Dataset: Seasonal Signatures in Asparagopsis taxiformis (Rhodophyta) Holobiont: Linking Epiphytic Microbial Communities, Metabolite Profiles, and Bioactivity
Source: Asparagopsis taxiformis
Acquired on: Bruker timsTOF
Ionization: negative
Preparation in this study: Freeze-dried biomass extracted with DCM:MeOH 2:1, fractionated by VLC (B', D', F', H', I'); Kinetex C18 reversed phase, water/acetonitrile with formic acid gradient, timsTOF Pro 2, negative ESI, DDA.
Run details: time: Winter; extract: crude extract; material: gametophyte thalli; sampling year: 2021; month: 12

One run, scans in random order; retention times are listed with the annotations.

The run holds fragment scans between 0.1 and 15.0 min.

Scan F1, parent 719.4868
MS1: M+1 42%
126.9052|9, 249.1844|6, 251.2044|3, 253.2175|20 <C16H29O2->, 254.2208|4, 255.2332|31 <C16H31O2->, 312.2936|9, 313.2961|5, 389.2080|4, 719.4867|100 <C38H72O10P- (precursor)>
Call: Level 3: PG 16:0_16:1 | C38H73O10P | [M-H]-. Chain lengths come from the fragments; sn-positions and double-bond positions are open. Observed at 10.1 min.

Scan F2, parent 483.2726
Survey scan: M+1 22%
126.9052|8, 152.9980|9, 171.0053|4, 227.0322|6 <C6H12O7P->, 245.0442|3 <C6H14O8P->, 246.0467|3, 255.2331|100 <C16H31O2->, 256.2370|11, 483.2688|7 <C22H44O9P- (precursor)>
Call: LPG 16:0, C22H45O9P, [M-H]- (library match). Branching and the place of the chain on the backbone are not determined. Belongs to lysophosphatidylglycerol. Observed at 7.1 min.

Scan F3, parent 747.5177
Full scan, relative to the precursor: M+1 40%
126.9041|21, 152.9949|11, 255.2330|24 <C16H31O2->, 281.2498|10 <C18H33O2->, 282.2494|4, 417.2442|6, 745.5340|4, 747.5165|100 <C40H76O10P- (precursor)>
Call: Head-group and chain ions give phosphatidylglycerol (or its isomer BMP): PG 16:0_18:1, C40H77O10P, [M-H]-. Double-bond positions are not determined. Observed at 10.8 min.

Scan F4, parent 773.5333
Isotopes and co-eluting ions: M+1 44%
116.0757|1, 126.9042|2, 281.2495|23 <C18H33O2->, 282.2524|1, 283.2690|1, 417.2415|3 <C21H38O6P->, 509.2798|1, 771.5481|6, 773.5333|100 <C42H78O10P- (precursor)>
Call: Ion C42H78O10P-, likely [M-H]- of C42H79O10P; structure open. Estimated probability 0.94. Observed at 10.9 min.

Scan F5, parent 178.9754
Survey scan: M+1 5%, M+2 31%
132.9699|100 <C4H2ClO3->, 160.9683|53
Call: The ion is C5H4ClO5-. Estimated probability 0.96. Observed at 0.4 min.

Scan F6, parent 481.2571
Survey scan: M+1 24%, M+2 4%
126.9048|43, 152.9929|10, 245.0438|100 <C6H14O8P->, 253.2180|64 <C16H29O2->, 254.2234|14, 481.2550|11 <C22H42O9P- (precursor)>
Call: Ion C22H42O9P-, likely [M-H]- of C22H43O9P; structure open. Class: Glycerophospholipids. Estimated probability 0.99. Observed at 7.0 min.
